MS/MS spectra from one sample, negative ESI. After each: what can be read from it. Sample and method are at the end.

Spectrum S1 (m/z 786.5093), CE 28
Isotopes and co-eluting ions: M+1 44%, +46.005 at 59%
strong (>30%): 78.9587 [O3P-] 140.0125 [C2H7NO4P-] 279.2338 [C18H31O2-] 281.2497 [C18H33O2-] 283.2431 [C21H31-] 300.9787 327.2336 [C22H31O2-] 786.5156 [C45H73NO8P- (precursor)]
medium (5-30%): 70.9323 235.9397 325.2173 [C22H29O2-] 702.9703 705.3293
Head-group and chain ions give phosphatidylethanolamine: PE 18:2_22:6, C45H74NO8P, [M-H]-. It comes off at 497 s.

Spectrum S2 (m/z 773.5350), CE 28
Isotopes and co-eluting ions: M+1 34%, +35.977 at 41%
strong (>30%): 281.2491 [C18H33O2-]
medium (5-30%): 267.2331 [C17H31O2-] 282.2522 773.5344 [C42H78O10P- (precursor)]
weak (<5%): 152.9960 327.2339
phosphatidylglycerol (or its isomer BMP); PG 18:1_18:1; C42H79O10P; [M-H]-. It comes off at 497 s.

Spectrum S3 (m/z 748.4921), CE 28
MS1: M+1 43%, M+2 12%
strong (>30%): 241.2178 [C15H29O2-] 327.2342 [C22H31O2-] 748.4968 [C42H71NO8P- (precursor)]
medium (5-30%): 78.9585 [O3P-] 140.0119 [C2H7NO4P-] 196.0381 [C5H11NO5P-] 212.9318 255.2335 [C16H31O2-] 256.2363 280.2368 281.2450 282.2527 283.2426 [C21H31-] 300.9665 328.2372 438.2626 [C20H41NO7P-]
weak (<5%): 59.0140 [C2H3O2-] 59.8872 229.1963 [C17H25-] 232.1947 242.2208 279.2343 [C18H31O2-] 408.7811 520.5812 575.1780
phosphatidylethanolamine; PE 15:0_22:6; C42H72NO8P; [M-H]-. It comes off at 497 s.

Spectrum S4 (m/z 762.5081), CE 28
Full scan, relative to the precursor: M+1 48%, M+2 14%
strong (>30%): 279.2335 [C18H31O2-] 281.2492 [C18H33O2-] 301.2183 [C20H29O2-] 303.2339 [C20H31O2-] 762.5096 [C43H73NO8P- (precursor)]
medium (5-30%): 59.0141 [C2H3O2-] 78.9587 [O3P-] 140.0122 [C2H7NO4P-] 196.0384 [C5H11NO5P-] 257.2279 [C19H29-] 259.2434 [C19H31-] 282.2523 304.2378 478.2932 [C23H45NO7P-]
weak (<5%): 122.0016 203.1815 205.1961 280.2371 300.9508 301.2580 302.2231 476.2799 [C23H43NO7P-]
Level 3: PE 38:6 | C43H74NO8P | [M-H]-. It comes off at 498 s.

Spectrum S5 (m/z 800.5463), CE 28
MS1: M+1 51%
strong (>30%): 255.2334 [C16H31O2-] 277.2178 [C18H29O2-] 740.5255 [C41H75NO8P-]
medium (5-30%): 278.2216 741.5294 800.5457 [C43H79NO10P- (precursor)]
weak (<5%): 59.0141 78.9588 168.0435 [C4H11NO4P-] 224.0696 233.2278 256.2366 279.2334 [C18H31O2-] 281.2503 300.9637 480.3107
Fragments are those of a phosphatidylcholine. Mass fits PC 16:0_18:3, C42H78NO8P, as [M+HCOO]-. It comes off at 499 s.

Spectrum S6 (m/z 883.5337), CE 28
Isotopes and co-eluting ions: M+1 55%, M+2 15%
strong (>30%): 241.0122 [C6H10O8P-] 283.2648 [C18H35O2-] 883.5366 [C47H80O13P- (precursor)]
medium (5-30%): 78.9587 [O3P-] 152.9961 [C3H6O5P-] 223.0016 [C6H8O7P-] 281.2495 [C18H33O2-] 297.0396 [C9H14O9P-] 301.2181 [C20H29O2-] 303.2336 [C20H31O2-] 419.2574 [C21H40O6P-] 581.3103 [C27H50O11P-]
weak (<5%): 96.9700 [H2O4P-] 203.1805 242.0158 257.2272 [C19H29-] 259.0224 [C6H12O9P-] 259.2436 282.2528 284.2691 300.9818 302.2220 315.0484 [C9H16O10P-] 417.2427 579.2957 599.3251
PI 38:5, C47H81O13P, [M-H]-; phosphatidylinositol by its class-specific fragments. It comes off at 499 s.

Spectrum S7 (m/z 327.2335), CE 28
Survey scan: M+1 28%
strong (>30%): 281.2488 283.2439 [C21H31-] 327.2316 [C22H31O2- (precursor)]
medium (5-30%): 59.0141 [C2H3O2-] 207.9084 229.1973 [C17H25-] 300.9543
weak (<5%): 249.1866 [C16H25O2-]
Ion formula C22H31O2-; adduct and structure open. Likely class: Fatty Acyls. Possibly formed in the source. (p = 0.99). It comes off at 502 s.

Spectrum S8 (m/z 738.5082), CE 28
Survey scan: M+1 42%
strong (>30%): 279.2334 [C18H31O2-] 280.2367 281.2399
medium (5-30%): 78.9586 [O3P-] 140.0118 [C2H7NO4P-] 255.2326 [C16H31O2-] 277.2175 [C18H29O2-]
weak (<5%): 196.0382 278.2212 282.2466 300.9579 305.2490 306.2514
Fragments are those of a phosphatidylethanolamine. Mass fits PE 18:2_18:2, C41H74NO8P, as [M-H]-. It comes off at 502 s.

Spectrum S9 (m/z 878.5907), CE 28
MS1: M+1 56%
strong (>30%): 281.2493 [C18H33O2-] 329.2497 [C22H33O2-] 818.5720 [C47H81NO8P-]
medium (5-30%): 78.9587 [O3P-] 168.0432 [C4H11NO4P-] 224.0695 [C7H15NO5P-] 303.2338 [C20H31O2-] 307.2659 [C20H35O2-] 819.5750 878.5931 [C49H85NO10P- (precursor)]
weak (<5%): 90.9528 259.2424 282.2530 285.2589 300.9463 330.2525 506.3219
[M+HCOO]- of PC 40:6, C48H84NO8P (rule-based lipid annotation). It comes off at 504 s.

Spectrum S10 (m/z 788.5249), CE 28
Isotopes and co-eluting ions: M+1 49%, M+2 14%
strong (>30%): 281.2492 [C18H33O2-] 327.2338 [C22H31O2-] 788.5254 [C45H75NO8P- (precursor)]
medium (5-30%): 59.0141 [C2H3O2-] 78.9588 [O3P-] 140.0121 [C2H7NO4P-] 196.0384 [C5H11NO5P-] 282.2521 283.2437 [C21H31-] 478.2946 [C23H45NO7P-]
weak (<5%): 229.1967 300.9485 328.2375
Level 3: PE 18:1_22:6 | C45H76NO8P | [M-H]-. It comes off at 505 s.

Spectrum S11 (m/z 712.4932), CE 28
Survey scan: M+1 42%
strong (>30%): 255.2333 [C16H31O2-] 277.2177 [C18H29O2-] 712.4929 [C39H71NO8P- (precursor)]
medium (5-30%): 278.2206 279.2340 [C18H31O2-] 300.9497
weak (<5%): 78.9584 [O3P-] 140.0118 196.0391 253.2174 255.2035 277.1828 300.9911 516.2922 520.2704
[M-H]- of PE 16:0_18:3, C39H72NO8P (rule-based lipid annotation). It comes off at 507 s.

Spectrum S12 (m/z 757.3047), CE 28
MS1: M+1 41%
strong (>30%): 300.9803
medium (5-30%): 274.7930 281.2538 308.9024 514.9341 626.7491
No confident match or formula. It comes off at 512 s.

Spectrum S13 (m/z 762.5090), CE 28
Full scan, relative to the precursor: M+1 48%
strong (>30%): 255.2334 [C16H31O2-] 327.2337 [C22H31O2-] 762.5095 [C43H73NO8P- (precursor)]
medium (5-30%): 78.9587 [O3P-] 140.0121 [C2H7NO4P-] 196.0388 [C5H11NO5P-] 256.2373 283.2433 [C21H31-] 300.9647 452.2789 [C21H43NO7P-]
weak (<5%): 59.0140 [C2H3O2-] 122.0016 229.1965 [C17H25-] 284.2478 328.2379
Fragments are those of a phosphatidylethanolamine. Mass fits PE 16:0_22:6, C43H74NO8P, as [M-H]-. It comes off at 514 s.

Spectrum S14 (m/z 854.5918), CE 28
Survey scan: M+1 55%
strong (>30%): 281.2492 [C18H33O2-] 305.2495 [C20H33O2-] 794.5717 [C45H81NO8P-]
medium (5-30%): 168.0437 [C4H11NO4P-] 279.2334 [C18H31O2-] 306.2531 307.2647 [C20H35O2-] 795.5728 854.5931 [C47H85NO10P- (precursor)]
weak (<5%): 78.9589 224.0703 255.2336 282.2521 300.9702 331.2650 506.3258
phosphatidylcholine; PC 18:1_20:3; C46H84NO8P; [M+HCOO]-. It comes off at 514 s.

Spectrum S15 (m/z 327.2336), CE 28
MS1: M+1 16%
strong (>30%): 281.2492 283.2427 [C21H31-] 327.2323 [C22H31O2- (precursor)]
medium (5-30%): 59.0140 [C2H3O2-] 61.8880 107.0144 216.2409 300.9518
Ion formula C22H31O2-; adduct and structure open. Likely class: Fatty Acyls. Possibly formed in the source. (p = 0.99). It comes off at 521 s.

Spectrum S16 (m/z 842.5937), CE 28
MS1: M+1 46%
strong (>30%): 269.2490 [C17H33O2-] 305.2495 [C20H33O2-] 782.5715 [C44H81NO8P-]
medium (5-30%): 279.2331 [C18H31O2-] 300.9375 300.9806 306.2538 783.5800 [C44H82NO8P-•] 842.5940 [C46H85NO10P- (precursor)]
weak (<5%): 78.9586 86.9530 168.0434 [C4H11NO4P-] 183.9447 224.0698 242.7648 291.2319 305.2897 494.3251 [C24H49NO7P-] 563.0902 765.9017
Lipid: PC 17:0_20:3 (C45H84NO8P, [M+HCOO]-). It comes off at 522 s.

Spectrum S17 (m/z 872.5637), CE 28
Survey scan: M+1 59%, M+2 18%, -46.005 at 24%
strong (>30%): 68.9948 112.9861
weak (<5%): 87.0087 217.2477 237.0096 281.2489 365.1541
Unassigned. It comes off at 524 s.

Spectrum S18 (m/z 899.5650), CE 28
strong (>30%): 68.9950 112.9858 300.9649 899.5754 [C48H84O13P- (precursor)]
medium (5-30%): 83.9632 104.0307 106.9123 223.0027 241.0127 [C6H10O8P-] 297.2815 [C19H37O2-] 303.2335 [C20H31O2-]
Level 3: PI 19:0_20:4 | C48H85O13P | [M-H]-. It comes off at 525 s.

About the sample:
Organism or sample type: Mus musculus
MS platform: Thermo Q Exactive HF hybrid Orbitrap
Study design: Lipidomics of liver from wild-type and Cyp2c44 knockout mice on standard chow, testing whether loss of the epoxygenase changes hepatic lipid and fatty acid levels. Liver homogenates were analysed in positive and negative ionisation modes.
Preparation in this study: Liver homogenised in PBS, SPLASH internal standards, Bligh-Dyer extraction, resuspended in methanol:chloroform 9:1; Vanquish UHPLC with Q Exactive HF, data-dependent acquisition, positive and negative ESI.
Medium: standard chow diet
Material: liver
Project: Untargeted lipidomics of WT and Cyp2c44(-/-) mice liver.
